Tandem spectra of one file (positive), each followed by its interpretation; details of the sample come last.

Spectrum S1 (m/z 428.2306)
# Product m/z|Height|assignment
393.191|1.00|C21H29O7+ loss of H2O + NH3
375.180|0.72|C21H27O6+ loss of 2 H2O + NH3
347.186|0.61|C20H27O5+ loss of CH7NO3
361.165|0.57|C20H25O6+ loss of CH9NO2
315.159|0.55|C19H23O4+
379.180|0.46|
333.170|0.45|C19H25O5+ loss of C2H9NO3
393.152|0.39|
329.175|0.38|C20H25O4+ loss of CH9NO4
343.154|0.37|C20H23O5+ loss of CH11NO3
365.159|0.36|C19H25O7+ loss of C2H9NO
107.086|0.33|C8H11+
365.197|0.29|C20H29O6+ loss of CH5NO2
145.101|0.29|C11H13+
What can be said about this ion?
Likely formula C21H30O8 ([M+NH4]+, ion C21H34NO8+). Eluted at 287 s.

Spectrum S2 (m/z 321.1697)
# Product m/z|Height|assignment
321.170|1.00|precursor
303.159|0.77|C18H23O4+ loss of H2O
257.154|0.46|C17H21O2+ loss of CH2O2 + H2O
107.086|0.39|C8H11+
285.149|0.38|C18H21O3+ loss of 2 H2O
275.164|0.38|C17H23O3+ loss of CH2O2
261.148|0.35|C16H21O3+ loss of C2H4O2
243.138|0.34|C16H19O2+ loss of C2H6O3
119.086|0.31|C9H11+
95.086|0.30|C7H11+
145.101|0.29|C11H13+
121.101|0.29|C9H13+
303.196|0.29|
157.101|0.28|C12H13+
Best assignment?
The ion is C18H25O5+. Eluted at 292 s.

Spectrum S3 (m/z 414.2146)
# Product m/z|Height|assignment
379.175|1.00|C20H27O7+ loss of H2O + NH3
183.102|0.83|C10H15O3+
361.165|0.66|C20H25O6+ loss of 2 H2O + NH3
165.091|0.61|C10H13O2+
333.170|0.57|C19H25O5+ loss of CH7NO3
83.049|0.48|C5H7O+
301.144|0.45|C18H21O4+
315.159|0.44|C19H23O4+ loss of CH9NO4
319.154|0.44|C18H23O5+ loss of C2H9NO3
351.181|0.43|C19H27O6+ loss of CH5NO2
347.149|0.42|C19H23O6+ loss of CH9NO2
95.049|0.42|C6H7O+
397.190|0.42|
365.160|0.41|C19H25O7+ loss of CH7NO
Best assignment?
Likely formula C20H28O8 ([M+NH4]+, ion C20H32NO8+). Eluted at 273 s.

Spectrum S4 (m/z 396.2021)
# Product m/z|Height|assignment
361.165|1.00|C20H25O6+ loss of H2O + NH3
379.176|0.85|C20H27O7+ loss of NH3
315.159|0.53|C19H23O4+ loss of CH7NO3
333.170|0.46|C19H25O5+ loss of CH5NO2
343.154|0.46|C20H23O5+ loss of 2 H2O + NH3
361.202|0.36|
343.191|0.33|
287.164|0.29|C18H23O3+
301.144|0.27|C18H21O4+ loss of C2H9NO3
96.081|0.27|
297.149|0.26|C19H21O3+ loss of CH9NO4
319.154|0.23|C18H23O5+ loss of C2H7NO2
396.205|0.22|precursor
315.196|0.22|
Identity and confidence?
The ion is C20H30NO7+. Eluted at 284 s.

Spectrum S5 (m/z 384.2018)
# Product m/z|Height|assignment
349.165|1.00|C19H25O6+ loss of H2O + NH3
367.176|0.59|C19H27O7+ loss of NH3
303.159|0.46|C18H23O4+ loss of CH7NO3
331.154|0.45|C19H23O5+ loss of 2 H2O + NH3
321.170|0.44|C18H25O5+ loss of CH5NO2
349.202|0.35|
331.191|0.34|
335.149|0.32|C18H23O6+ loss of CH7NO
289.144|0.30|C17H21O4+ loss of C2H9NO3
307.154|0.24|C17H23O5+ loss of C2H7NO2
243.138|0.23|C16H19O2+
285.149|0.23|C18H21O3+ loss of CH9NO4
317.139|0.22|C18H21O5+ loss of CH9NO2
271.133|0.20|C17H19O3+
Annotation?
Likely formula C19H26O7 ([M+NH4]+, ion C19H30NO7+). Eluted at 281 s.

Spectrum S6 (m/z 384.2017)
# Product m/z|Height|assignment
349.165|1.00|C19H25O6+ loss of H2O + NH3
367.176|0.66|C19H27O7+ loss of NH3
321.170|0.53|C18H25O5+ loss of CH5NO2
303.159|0.52|C18H23O4+ loss of CH7NO3
331.154|0.52|C19H23O5+ loss of 2 H2O + NH3
349.202|0.34|
307.154|0.34|C17H23O5+ loss of C2H7NO2
331.191|0.32|
289.144|0.31|C17H21O4+ loss of C2H9NO3
335.149|0.29|C18H23O6+ loss of CH7NO
367.137|0.25|
285.149|0.25|C18H21O3+ loss of CH9NO4
317.138|0.24|C18H21O5+ loss of CH9NO2
271.133|0.24|C17H19O3+
Best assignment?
Likely formula C19H26O7 ([M+NH4]+, ion C19H30NO7+). Eluted at 275 s.

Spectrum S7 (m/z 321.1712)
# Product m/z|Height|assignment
321.170|1.00|precursor
303.160|0.72|C18H23O4+ loss of H2O
285.149|0.49|C18H21O3+ loss of 2 H2O
123.080|0.45|C8H11O+
257.154|0.44|C17H21O2+ loss of CH2O2 + H2O
243.138|0.44|C16H19O2+ loss of C2H6O3
261.149|0.39|C16H21O3+ loss of C2H4O2
201.128|0.35|C14H17O+
275.164|0.34|C17H23O3+ loss of CH2O2
161.096|0.32|C11H13O+
215.143|0.31|C15H19O+
133.101|0.30|C10H13+
157.101|0.28|C12H13+
137.096|0.27|C9H13O+
Identity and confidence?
The ion is C18H25O5+. Eluted at 278 s.

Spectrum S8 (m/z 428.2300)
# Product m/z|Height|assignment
393.192|1.00|C21H29O7+ loss of H2O + NH3
375.180|0.80|C21H27O6+ loss of 2 H2O + NH3
347.186|0.69|C20H27O5+ loss of CH7NO3
361.165|0.60|C20H25O6+ loss of CH9NO2
315.159|0.60|C19H23O4+
379.176|0.58|C20H27O7+ loss of CH7NO
333.170|0.56|C19H25O5+ loss of C2H9NO3
393.152|0.52|
329.175|0.44|C20H25O4+ loss of CH9NO4
411.210|0.43|
287.165|0.41|C18H23O3+
333.133|0.40|C18H21O6+ loss of C3H13NO2
365.159|0.39|C19H25O7+ loss of C2H9NO
347.149|0.38|C19H23O6+ loss of C2H11NO2
What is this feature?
Likely formula C21H30O8 ([M+NH4]+, ion C21H34NO8+). Eluted at 284 s.

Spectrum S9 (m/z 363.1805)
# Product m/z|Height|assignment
363.181|1.00|precursor
345.170|0.86|C20H25O5+ loss of H2O
299.164|0.60|C19H23O3+ loss of CH2O2 + H2O
317.175|0.46|C19H25O4+ loss of CH2O2
327.159|0.45|C20H23O4+ loss of 2 H2O
346.172|0.38|
285.149|0.36|C18H21O3+ loss of C2H6O3
171.117|0.31|C13H15+
119.086|0.30|C9H11+
157.101|0.29|C12H13+
271.170|0.28|C18H23O2+ loss of C2H4O4
239.144|0.28|C17H19O+
107.086|0.27|C8H11+
281.154|0.26|C19H21O2+ loss of CH6O4
What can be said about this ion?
The ion is C20H27O6+. Eluted at 281 s.

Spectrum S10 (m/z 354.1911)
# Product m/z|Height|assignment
337.165|1.00|C18H25O6+ loss of NH3
319.154|0.91|C18H23O5+ loss of H2O + NH3
143.107|0.55|C8H15O2+
291.159|0.46|C17H23O4+ loss of CH5NO2
273.149|0.43|C17H21O3+ loss of CH7NO3
319.191|0.42|
301.143|0.34|C18H21O4+ loss of 2 H2O + NH3
245.154|0.27|C16H21O2+
301.180|0.26|
259.133|0.25|C16H19O3+ loss of C2H9NO3
337.201|0.24|
305.139|0.23|C17H21O5+ loss of CH7NO
273.185|0.21|
277.143|0.19|C16H21O4+ loss of C2H7NO2
Which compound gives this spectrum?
Likely formula C18H24O6 ([M+NH4]+, ion C18H28NO6+). Eluted at 291 s.

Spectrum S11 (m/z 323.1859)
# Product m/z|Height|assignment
209.081|1.00|C11H13O4+
323.185|0.77|precursor
305.175|0.48|C18H25O4+ loss of H2O
247.133|0.36|C15H19O3+ loss of C3H8O2
249.112|0.32|C14H17O4+ loss of C4H10O
287.164|0.32|C18H23O3+ loss of 2 H2O
265.144|0.30|C15H21O4+ loss of C3H6O
259.170|0.27|C17H23O2+ loss of CH2O2 + H2O
217.122|0.27|C14H17O2+
133.101|0.25|C10H13+
245.117|0.24|C15H17O3+ loss of C3H10O2
119.086|0.24|C9H11+
305.138|0.23|
121.065|0.23|C8H9O+
What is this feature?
The ion is C18H27O5+. Eluted at 283 s.

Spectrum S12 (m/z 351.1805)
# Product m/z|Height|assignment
101.060|1.00|C5H9O2+
351.180|0.57|precursor
333.170|0.53|C19H25O5+ loss of H2O
287.164|0.37|C18H23O3+ loss of CH2O2 + H2O
333.207|0.34|
315.159|0.33|C19H23O4+ loss of 2 H2O
107.086|0.31|C8H11+
119.086|0.31|C9H11+
121.101|0.30|C9H13+
315.196|0.28|
273.149|0.27|C17H21O3+ loss of C2H6O3
109.101|0.27|C8H13+
145.101|0.27|C11H13+
93.070|0.26|C7H9+
Which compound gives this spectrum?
The ion is C19H27O6+. Eluted at 292 s.

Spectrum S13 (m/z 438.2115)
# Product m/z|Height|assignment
403.175|1.00|C22H27O7+ loss of H2O + NH3
375.180|0.95|C21H27O6+ loss of CH5NO2
421.185|0.66|C22H29O8+ loss of NH3
357.170|0.53|C21H25O5+ loss of CH7NO3
385.164|0.42|C22H25O6+ loss of 2 H2O + NH3
385.203|0.38|
403.215|0.31|
333.170|0.30|C19H25O5+
438.213|0.29|precursor
343.154|0.26|C20H23O5+ loss of C2H9NO3
357.207|0.26|
329.175|0.26|C20H25O4+
297.149|0.25|C19H21O3+
311.164|0.24|C20H23O3+
Annotation?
Likely formula C22H28O8 ([M+NH4]+, ion C22H32NO8+). Eluted at 278 s.

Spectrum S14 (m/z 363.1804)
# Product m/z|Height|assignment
363.180|1.00|precursor
345.170|0.59|C20H25O5+ loss of H2O
299.165|0.44|C19H23O3+ loss of CH2O2 + H2O
327.159|0.40|C20H23O4+ loss of 2 H2O
317.175|0.36|C19H25O4+ loss of CH2O2
285.149|0.30|C18H21O3+ loss of C2H6O3
157.101|0.29|C12H13+
107.086|0.28|C8H11+
345.207|0.28|
171.117|0.27|C13H15+
95.086|0.27|C7H11+
257.154|0.27|C17H21O2+
133.101|0.27|C10H13+
119.086|0.27|C9H11+
Best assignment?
The ion is C20H27O6+. Eluted at 293 s.

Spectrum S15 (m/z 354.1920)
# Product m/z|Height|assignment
319.154|1.00|C18H23O5+ loss of H2O + NH3
337.165|0.90|C18H25O6+ loss of NH3
273.149|0.49|C17H21O3+ loss of CH7NO3
291.159|0.48|C17H23O4+ loss of CH5NO2
301.144|0.40|C18H21O4+ loss of 2 H2O + NH3
319.191|0.39|
337.128|0.28|
245.154|0.25|C16H21O2+
301.180|0.23|
277.107|0.21|C15H17O5+ loss of C3H11NO
259.133|0.20|C16H19O3+ loss of C2H9NO3
354.192|0.19|precursor
277.144|0.18|C16H21O4+ loss of C2H7NO2
231.138|0.17|C15H19O2+
Annotation?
Likely formula C18H24O6 ([M+NH4]+, ion C18H28NO6+). Eluted at 278 s.

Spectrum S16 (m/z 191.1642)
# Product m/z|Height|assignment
115.112|1.00|C7H15O+ loss of C3H8O2
97.101|0.34|C7H13+ loss of C3H10O3
117.091|0.25|C6H13O2+ loss of C4H10O
145.101|0.10|
173.154|0.08|C10H21O2+ loss of H2O
131.085|0.08|
149.097|0.07|
173.097|0.06|
191.164|0.04|precursor
93.070|0.04|C7H9+ loss of C3H14O3
119.085|0.04|
133.101|0.04|
125.908|0.04|
118.109|0.04|
Identity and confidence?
Likely formula C10H22O3 ([M+H]+, ion C10H23O3+). Likely class: Organooxygen compounds. Eluted at 288 s.
Structure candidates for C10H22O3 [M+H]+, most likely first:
1-(1-butoxypropan-2-yloxy)propan-2-ol, CCCCOCC(C)OCC(C)O, p=22%
none of these, p=78%

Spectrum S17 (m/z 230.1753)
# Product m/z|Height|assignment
198.149|1.00|C11H20NO2+ loss of CH4O
170.154|0.79|C10H20NO+ loss of C2H4O2
88.112|0.18|C5H14N+
111.044|0.07|C6H7O2+
230.175|0.06|precursor
85.065|0.04|C5H9O+
115.075|0.03|
143.070|0.02|
152.143|0.02|
129.055|0.02|
195.138|0.02|
83.049|0.02|
180.139|0.02|
161.081|0.01|
What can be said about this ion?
Likely formula C12H23NO3 ([M+H]+, ion C12H24NO3+). Likely class: Fatty Acyls. Eluted at 289 s.

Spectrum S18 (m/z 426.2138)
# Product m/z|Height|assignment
391.175|1.00|C21H27O7+ loss of H2O + NH3
345.170|0.56|C20H25O5+ loss of CH7NO3
409.186|0.55|C21H29O8+ loss of NH3
373.164|0.54|C21H25O6+ loss of 2 H2O + NH3
363.181|0.44|C20H27O6+ loss of CH5NO2
331.154|0.34|C19H23O5+ loss of C2H9NO3
313.144|0.32|C19H21O4+
377.160|0.32|C20H25O7+ loss of CH7NO
327.159|0.31|C20H23O4+ loss of CH9NO4
373.203|0.30|
299.164|0.27|C19H23O3+
359.150|0.24|C20H23O6+ loss of CH9NO2
426.216|0.24|precursor
317.175|0.24|C19H25O4+
Which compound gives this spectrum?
Likely formula C21H28O8 ([M+NH4]+, ion C21H32NO8+). Eluted at 273 s.

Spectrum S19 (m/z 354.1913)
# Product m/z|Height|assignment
319.154|1.00|C18H23O5+ loss of H2O + NH3
337.165|0.95|C18H25O6+ loss of NH3
291.159|0.51|C17H23O4+ loss of CH5NO2
273.149|0.42|C17H21O3+ loss of CH7NO3
301.144|0.37|C18H21O4+ loss of 2 H2O + NH3
319.191|0.30|
245.154|0.28|C16H21O2+
301.180|0.25|
259.133|0.21|C16H19O3+ loss of C2H9NO3
231.138|0.21|C15H19O2+
255.139|0.19|C17H19O2+ loss of CH9NO4
305.139|0.19|C17H21O5+ loss of CH7NO
354.191|0.19|precursor
277.144|0.18|C16H21O4+ loss of C2H7NO2
What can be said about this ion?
Likely formula C18H24O6 ([M+NH4]+, ion C18H28NO6+). Eluted at 285 s.

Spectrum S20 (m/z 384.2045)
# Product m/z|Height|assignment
349.165|1.00|C19H25O6+ loss of H2O + NH3
367.175|0.65|C19H27O7+ loss of NH3
303.159|0.51|C18H23O4+ loss of CH7NO3
331.154|0.49|C19H23O5+ loss of 2 H2O + NH3
321.170|0.48|C18H25O5+ loss of CH5NO2
349.202|0.41|
331.191|0.36|
335.149|0.30|C18H23O6+ loss of CH7NO
289.144|0.29|C17H21O4+ loss of C2H9NO3
307.154|0.27|C17H23O5+ loss of C2H7NO2
271.133|0.26|C17H19O3+
317.138|0.25|C18H21O5+ loss of CH9NO2
285.149|0.25|C18H21O3+ loss of CH9NO4
243.138|0.25|C16H19O2+
Best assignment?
Likely formula C19H26O7 ([M+NH4]+, ion C19H30NO7+). Eluted at 280 s.

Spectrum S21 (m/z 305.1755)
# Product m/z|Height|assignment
305.175|1.00|precursor
287.164|0.63|C18H23O3+ loss of H2O
145.101|0.51|C11H13+
157.101|0.33|C12H13+
109.065|0.30|C7H9O+
245.154|0.30|C16H21O2+ loss of C2H4O2
171.117|0.29|C13H15+
259.170|0.27|C17H23O2+ loss of CH2O2
107.086|0.27|C8H11+
119.086|0.26|C9H11+
151.075|0.25|C9H11O2+
159.117|0.25|C12H15+
269.154|0.24|C18H21O2+ loss of 2 H2O
185.132|0.24|C14H17+
What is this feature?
The ion is C18H25O4+. Eluted at 292 s.

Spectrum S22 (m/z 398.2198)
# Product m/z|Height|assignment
363.181|1.00|C20H27O6+ loss of H2O + NH3
381.192|0.58|C20H29O7+ loss of NH3
345.170|0.55|C20H25O5+ loss of 2 H2O + NH3
317.175|0.52|C19H25O4+ loss of CH7NO3
335.186|0.45|C19H27O5+ loss of CH5NO2
363.143|0.37|
349.165|0.36|C19H25O6+ loss of CH7NO
331.154|0.35|C19H23O5+ loss of CH9NO2
303.159|0.35|C18H23O4+ loss of C2H9NO3
381.153|0.34|
321.170|0.32|C18H25O5+ loss of C2H7NO2
285.149|0.29|C18H21O3+
299.164|0.29|C19H23O3+ loss of CH9NO4
257.154|0.25|C17H21O2+
Identity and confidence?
Likely formula C20H28O7 ([M+NH4]+, ion C20H32NO7+). Eluted at 290 s.

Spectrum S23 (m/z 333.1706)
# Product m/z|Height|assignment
333.171|1.00|precursor
315.160|0.60|C19H23O4+ loss of H2O
315.197|0.43|
287.165|0.42|C18H23O3+ loss of CH2O2
269.155|0.32|C18H21O2+ loss of CH2O2 + H2O
145.102|0.32|C11H13+
95.086|0.30|C7H11+
157.101|0.29|C12H13+
273.150|0.29|C17H21O3+ loss of C2H4O2
255.138|0.28|C17H19O2+ loss of C2H6O3
107.086|0.28|C8H11+
119.086|0.28|C9H11+
135.081|0.28|C9H11O+
297.150|0.27|C19H21O3+ loss of 2 H2O
Best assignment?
The ion is C19H25O5+. Eluted at 290 s.

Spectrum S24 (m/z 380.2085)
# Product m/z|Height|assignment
363.181|1.00|C20H27O6+ loss of NH3
345.170|0.96|C20H25O5+ loss of H2O + NH3
317.175|0.52|C19H25O4+ loss of CH5NO2
299.165|0.48|C19H23O3+ loss of CH7NO3
327.159|0.38|C20H23O4+ loss of 2 H2O + NH3
380.208|0.20|precursor
363.143|0.19|
271.169|0.18|C18H23O2+
303.159|0.18|C18H23O4+ loss of C2H7NO2
281.154|0.16|C19H21O2+ loss of CH9NO4
285.149|0.16|C18H21O3+ loss of C2H9NO3
257.154|0.15|C17H21O2+
345.207|0.15|
345.132|0.13|
What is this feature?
Likely formula C20H26O6 ([M+NH4]+, ion C20H30NO6+). Eluted at 291 s.

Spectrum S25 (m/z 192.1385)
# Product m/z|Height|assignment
119.049|1.00|C8H7O+ loss of C4H11N
192.138|0.85|precursor
100.076|0.06|C5H10NO+ loss of C7H8
109.065|0.03|
91.054|0.02|
164.107|0.01|
What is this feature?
The ion is C12H18NO+. Likely class: Benzene and substituted derivatives. Eluted at 275 s.

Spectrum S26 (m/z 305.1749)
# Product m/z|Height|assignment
305.176|1.00|precursor
287.165|0.68|C18H23O3+ loss of H2O
287.128|0.39|
157.102|0.36|C12H13+
159.117|0.32|C12H15+
185.133|0.31|C14H17+
259.170|0.31|C17H23O2+ loss of CH2O2
269.154|0.30|C18H21O2+ loss of 2 H2O
245.154|0.30|C16H21O2+ loss of C2H4O2
199.112|0.29|C14H15O+
171.117|0.29|C13H15+
259.133|0.28|C16H19O3+ loss of C2H6O
227.143|0.28|C16H19O+ loss of C2H6O3
241.159|0.28|C17H21O+ loss of CH2O2 + H2O
Identity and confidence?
The ion is C18H25O4+. Eluted at 280 s.

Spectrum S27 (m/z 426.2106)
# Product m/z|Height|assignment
391.175|1.00|C21H27O7+ loss of H2O + NH3
345.170|0.58|C20H25O5+ loss of CH7NO3
409.186|0.53|C21H29O8+ loss of NH3
373.164|0.52|C21H25O6+ loss of 2 H2O + NH3
363.181|0.43|C20H27O6+ loss of CH5NO2
331.154|0.40|C19H23O5+ loss of C2H9NO3
327.159|0.35|C20H23O4+ loss of CH9NO4
377.160|0.31|C20H25O7+ loss of CH7NO
373.203|0.31|
359.149|0.29|C20H23O6+ loss of CH9NO2
313.144|0.28|C19H21O4+
285.149|0.26|C18H21O3+
299.165|0.25|C19H23O3+
391.214|0.24|
What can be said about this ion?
Likely formula C21H28O8 ([M+NH4]+, ion C21H32NO8+). Eluted at 273 s.

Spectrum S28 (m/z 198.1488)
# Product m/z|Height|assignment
170.154|1.00|C10H20NO+ loss of CO
198.149|0.23|precursor
88.112|0.11|C5H14N+
85.065|0.06|C5H9O+
152.143|0.05|C10H18N+ loss of CH2O2
180.138|0.03|
100.076|0.02|
111.044|0.02|
83.049|0.02|
110.060|0.02|
82.065|0.02|
156.139|0.02|
163.148|0.01|
128.071|0.01|
Identity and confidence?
The ion is C11H20NO2+. May be an in-source fragment. Eluted at 289 s.

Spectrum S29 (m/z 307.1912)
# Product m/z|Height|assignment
307.191|1.00|precursor
151.075|0.95|C9H11O2+
151.112|0.77|C10H15O+
83.049|0.71|C5H7O+
289.180|0.63|C18H25O3+ loss of H2O
107.086|0.52|C8H11+
289.144|0.48|
271.169|0.46|C18H23O2+ loss of 2 H2O
145.101|0.46|C11H13+
261.149|0.44|C16H21O3+ loss of C2H6O
189.127|0.43|C13H17O+
207.138|0.41|C13H19O2+
243.138|0.39|C16H19O2+ loss of C2H8O2
125.096|0.39|C8H13O+
Which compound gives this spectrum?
The ion is C18H27O4+. Eluted at 275 s.

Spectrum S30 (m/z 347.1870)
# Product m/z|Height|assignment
347.186|1.00|precursor
329.175|0.73|C20H25O4+ loss of H2O
283.169|0.44|C19H23O2+ loss of CH2O2 + H2O
311.165|0.38|C20H23O3+ loss of 2 H2O
301.180|0.34|C19H25O3+ loss of CH2O2
93.070|0.30|C7H9+
269.154|0.30|C18H21O2+ loss of C2H6O3
135.080|0.28|C9H11O+
157.102|0.28|C12H13+
329.138|0.28|
121.101|0.27|C9H13+
133.101|0.27|C10H13+
105.070|0.26|C8H9+
107.086|0.24|C8H11+
What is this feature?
The ion is C20H27O5+. Eluted at 282 s.

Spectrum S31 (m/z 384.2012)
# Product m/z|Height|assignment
349.164|1.00|C19H25O6+ loss of H2O + NH3
367.175|0.68|C19H27O7+ loss of NH3
224.128|0.48|C12H18NO3+
321.170|0.47|C18H25O5+ loss of CH5NO2
331.154|0.46|C19H23O5+ loss of 2 H2O + NH3
331.191|0.46|
349.202|0.45|
303.159|0.41|C18H23O4+ loss of CH7NO3
335.149|0.37|C18H23O6+ loss of CH7NO
307.154|0.36|C17H23O5+ loss of C2H7NO2
289.144|0.34|C17H21O4+ loss of C2H9NO3
243.138|0.27|C16H19O2+
257.154|0.25|C17H21O2+
317.139|0.25|C18H21O5+ loss of CH9NO2
Best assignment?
The ion is C19H30NO7+. Eluted at 288 s.

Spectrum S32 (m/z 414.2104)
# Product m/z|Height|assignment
379.175|1.00|C20H27O7+ loss of H2O + NH3
361.165|0.61|C20H25O6+ loss of 2 H2O + NH3
333.170|0.53|C19H25O5+ loss of CH7NO3
319.154|0.44|C18H23O5+ loss of C2H9NO3
365.160|0.44|C19H25O7+ loss of CH7NO
301.143|0.40|C18H21O4+
397.188|0.40|C20H29O8+ loss of NH3
347.149|0.39|C19H23O6+ loss of CH9NO2
361.202|0.35|
315.159|0.34|C19H23O4+ loss of CH9NO4
351.181|0.33|C19H27O6+ loss of CH5NO2
273.149|0.30|C17H21O3+
337.165|0.28|C18H25O6+ loss of C2H7NO2
287.164|0.27|C18H23O3+
Which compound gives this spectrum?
Likely formula C20H28O8 ([M+NH4]+, ion C20H32NO8+). Eluted at 280 s.

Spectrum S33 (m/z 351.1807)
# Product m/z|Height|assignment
333.170|1.00|C19H25O5+ loss of H2O
351.180|0.74|precursor
287.164|0.65|C18H23O3+ loss of CH2O2 + H2O
315.159|0.61|C19H23O4+ loss of 2 H2O
121.101|0.52|C9H13+
107.086|0.49|C8H11+
171.117|0.46|C13H15+
315.196|0.46|
333.207|0.44|
119.086|0.42|C9H11+
159.117|0.41|C12H15+
157.102|0.41|C12H13+
109.065|0.40|C7H9O+
145.101|0.40|C11H13+
Annotation?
The ion is C19H27O6+. Eluted at 277 s.

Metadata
Source given for the study: environmental samples
MS platform: Q Exactive
Study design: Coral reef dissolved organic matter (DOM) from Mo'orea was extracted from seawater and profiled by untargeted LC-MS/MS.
Material: seawater DOM (PPL extract)
Method: Q Exactive LC-MS/MS, PPL extract
Setting: coral reef, Mo'orea
Study: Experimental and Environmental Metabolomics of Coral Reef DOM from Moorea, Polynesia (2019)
